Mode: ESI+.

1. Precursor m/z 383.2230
'93.0700','36' [C7H9+] '95.0857','29' [C7H11+] '107.0857','44' [C8H11+] '109.1014','25' [C8H13+] '121.1014','38' [C9H13+] '135.1170','45' [C10H15+] '209.0804','50' [C11H13O4+] '215.1072','68' [C14H15O2+] '221.0809','26' [C12H13O4+] '247.0965','68' [C14H15O4+] '269.1540','71' [C18H21O2+] '337.2164','100' [C23H29O2+ loss of CH2O2] '365.2117','51' [C24H29O3+ loss of H2O] '383.2204','95' [precursor]
Interpretation: Formula only (level 4): ion C24H31O4+; adduct uncertain. Elutes at 775 s.

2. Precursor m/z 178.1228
'91.0543','42' [C7H7+ loss of C4H9NO] '119.0493','76' [C8H7O+ loss of C3H9N] '150.0548','8' '178.1228','100' [precursor]
Interpretation: The ion is C11H16NO+. (p = 1.00). Elutes at 790 s.
Possible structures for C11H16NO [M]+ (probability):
  [(E)-2-(4-hydroxyphenyl)ethenyl]-trimethylazanium, C[N+](C)(C)C=Cc1ccc(O)cc1 0.12
  trimethyl(phenacyl)azanium, C[N+](C)(C)CC(=O)c1ccccc1 0.10
  trimethyl-(4-methylbenzoyl)azanium, Cc1ccc(C(=O)[N+](C)(C)C)cc1 0.06
  (2-formylphenyl)methyl-trimethylazanium, C[N+](C)(C)Cc1ccccc1C=O 0.05
  not listed 0.67

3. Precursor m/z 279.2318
'81.0702','92' [C6H9+] '85.1014','16' [C6H13+] '93.0700','26' [C7H9+] '95.0492','17' [C6H7O+] '95.0857','100' [C7H11+] '107.0858','22' [C8H11+] '109.1014','59' [C8H13+] '121.1014','22' [C9H13+] '123.1171','23' [C9H15+] '135.1171','14' [C10H15+] '147.1168','15' [C11H15+] '149.0238','15' '219.0575','21' '279.2321','70' [precursor]
Interpretation: The ion is C18H31O2+. Likely class: Fatty Acyls. (p = 1.00). Elutes at 769 s.

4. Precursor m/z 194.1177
'107.0492','14' [C7H7O+ loss of C4H9NO] '135.0442','100' [C8H7O2+ loss of C3H9N] '148.0758','5' [C9H10NO+ loss of C2H6O] '166.0866','5' [C9H12NO2+ loss of C2H4] '194.1177','100' [precursor]
Interpretation: The ion is C11H16NO2+. (p = 1.00). Elutes at 785 s.

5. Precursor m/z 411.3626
'81.0702','23' [C6H9+] '83.0858','100' [C6H11+] '95.0857','14' [C7H11+] '97.0649','50' [C6H9O+] '97.1014','12' [C7H13+] '105.0699','7' [C8H9+] '107.0856','11' [C8H11+] '109.0650','42' [C7H9O+] '109.1013','11' [C8H13+] '121.1015','7' [C9H13+] '123.0806','8' [C8H11O+] '133.1016','8' [C10H13+] '145.1009','7' [C11H13+] '411.3651','53' [precursor]
Interpretation: Ion C29H47O+, likely [M+H]+ of C29H46O; structure open. Likely class: Steroids and steroid derivatives. (p = 0.95). Elutes at 782 s.
Possible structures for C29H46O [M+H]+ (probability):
  Stigmasta-4,22-dien-3-one, CCC(C=CC(C)C1CCC2C3CCC4=CC(=O)CCC4(C)C3CCC12C)C(C)C 0.49
  C=C(C)C(C)(C)CCC(C)C1CCC2C3CCC4=CC(=O)CCC4(C)C3CCC12C 0.04
  CCC(=CCC(C)C)C(C)C1CCC2C3CCC4=CC(=O)CCC4(C)C3CCC12C 0.04
  not listed 0.43

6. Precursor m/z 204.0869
'84.0446','61' [C4H6NO+] '85.0286','11' [C4H5O2+] '96.0445','32' [C5H6NO+] '97.0285','41' [C5H5O2+] '110.0603','12' [C6H8NO+ loss of C2H6O4] '112.9669','10' '114.0551','56' [C5H8NO2+ loss of C3H6O3] '126.0551','100' [C6H8NO2+ loss of C2H6O3] '130.9773','8' '138.0551','13' [C7H8NO2+ loss of CH6O3] '144.0657','20' [C6H10NO3+ loss of C2H4O2] '168.0656','13' [C8H10NO3+ loss of 2 H2O] '186.0763','14' [C8H12NO4+ loss of H2O] '204.0870','63' [precursor]
Interpretation: The ion is C8H14NO5+. Likely class: Organooxygen compounds. (p = 1.00). Elutes at 783 s.

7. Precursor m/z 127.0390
'71.0495','13' [C4H7O+ loss of C2O2] '79.0546','3' '81.0337','13' [C5H5O+ loss of CH2O2] '81.0701','12' '83.0494','4' [C5H7O+ loss of CO2] '85.0287','3' [C4H5O2+ loss of C2H2O] '98.9843','7' '99.0441','13' [C5H7O2+ loss of CO] '109.0286','11' [C6H5O2+ loss of H2O] '109.0649','6' '109.1015','2' '110.0236','4' '116.9720','4' '127.0392','100' [precursor]
Interpretation: The ion is C6H7O3+. (p = 1.00). Elutes at 787 s.

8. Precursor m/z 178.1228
'88.0216','3' '91.0544','39' [C7H7+ loss of C4H9NO] '119.0493','78' [C8H7O+ loss of C3H9N] '150.0552','10' '178.1228','100' [precursor]
Interpretation: The ion is C11H16NO+. (p = 1.00). Elutes at 781 s.
Possible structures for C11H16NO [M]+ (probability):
  [(E)-2-(4-hydroxyphenyl)ethenyl]-trimethylazanium, C[N+](C)(C)C=Cc1ccc(O)cc1 0.12
  trimethyl(phenacyl)azanium, C[N+](C)(C)CC(=O)c1ccccc1 0.10
  trimethyl-(4-methylbenzoyl)azanium, Cc1ccc(C(=O)[N+](C)(C)C)cc1 0.06
  (2-formylphenyl)methyl-trimethylazanium, C[N+](C)(C)Cc1ccccc1C=O 0.05
  not listed 0.67

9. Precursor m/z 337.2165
'81.0701','22' [C6H9+] '83.0858','10' [C6H11+] '93.0700','20' [C7H9+] '95.0857','31' [C7H11+] '107.0857','16' [C8H11+] '109.1014','37' [C8H13+] '119.0856','14' [C9H11+] '121.1013','54' [C9H13+] '187.1121','10' [C13H15O+] '215.1074','67' [C14H15O2+] '229.1227','24' [C15H17O2+] '267.1377','12' [C18H19O2+ loss of C5H10] '319.2048','24' [C23H27O+ loss of H2O] '337.2163','100' [precursor]
Interpretation: The ion is C23H29O2+. (p = 0.98). Elutes at 775 s.

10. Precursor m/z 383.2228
'81.0702','9' [C6H9+] '93.0700','14' [C7H9+] '95.0857','14' [C7H11+] '107.0856','11' [C8H11+] '109.1013','26' [C8H13+] '121.1013','24' [C9H13+] '207.0656','24' [C11H11O4+] '209.0801','8' [C11H13O4+] '215.1071','58' [C14H15O2+] '229.1225','11' [C15H17O2+] '269.1538','30' [C18H21O2+] '319.2044','11' [C23H27O+ loss of CH2O2 + H2O] '337.2163','100' [C23H29O2+ loss of CH2O2] '365.2115','12' [C24H29O3+ loss of H2O]
Interpretation: Formula only (level 4): ion C24H31O4+; adduct uncertain. Elutes at 784 s.

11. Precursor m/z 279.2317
'79.0545','29' [C6H7+] '81.0701','100' [C6H9+] '93.0700','47' [C7H9+] '95.0494','27' [C6H7O+] '95.0857','89' [C7H11+] '107.0857','42' [C8H11+] '109.1013','54' [C8H13+] '121.1013','40' [C9H13+] '135.1170','30' [C10H15+] '149.0236','26' '153.1276','38' [C10H17O+] '219.0572','36' '261.2213','22' [C18H29O+ loss of H2O] '279.2327','78' [precursor]
Interpretation: The ion is C18H31O2+. Likely class: Fatty Acyls. (p = 1.00). Elutes at 779 s.

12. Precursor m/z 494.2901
'107.0854','8' [C8H11+] '119.0858','35' [C9H11+] '131.0860','11' [C10H11+] '133.0650','18' [C9H9O+] '133.1011','8' [C10H13+] '140.1071','13' [C8H14NO+] '173.1329','32' [C13H17+] '175.1480','8' [C13H19+] '201.1271','8' [C14H17O+] '203.1435','17' [C14H19O+] '236.1651','12' [C14H22NO2+] '264.1598','30' [C15H22NO3+] '466.2964','14' [C29H40NO4+ loss of CO] '494.2895','100' [precursor]
Interpretation: The ion is C30H40NO5+. (p = 0.98). Elutes at 789 s.

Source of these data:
Species named by the depositors: Solanum lycopersicum
Mass spectrometer: Q Exactive
Sample metadata: method: Scherzo column, positive ESI, Q Exactive; material: soil; extract: methanol-water (1:1)
Project: Tomato Endophyte Positive Mode
Repository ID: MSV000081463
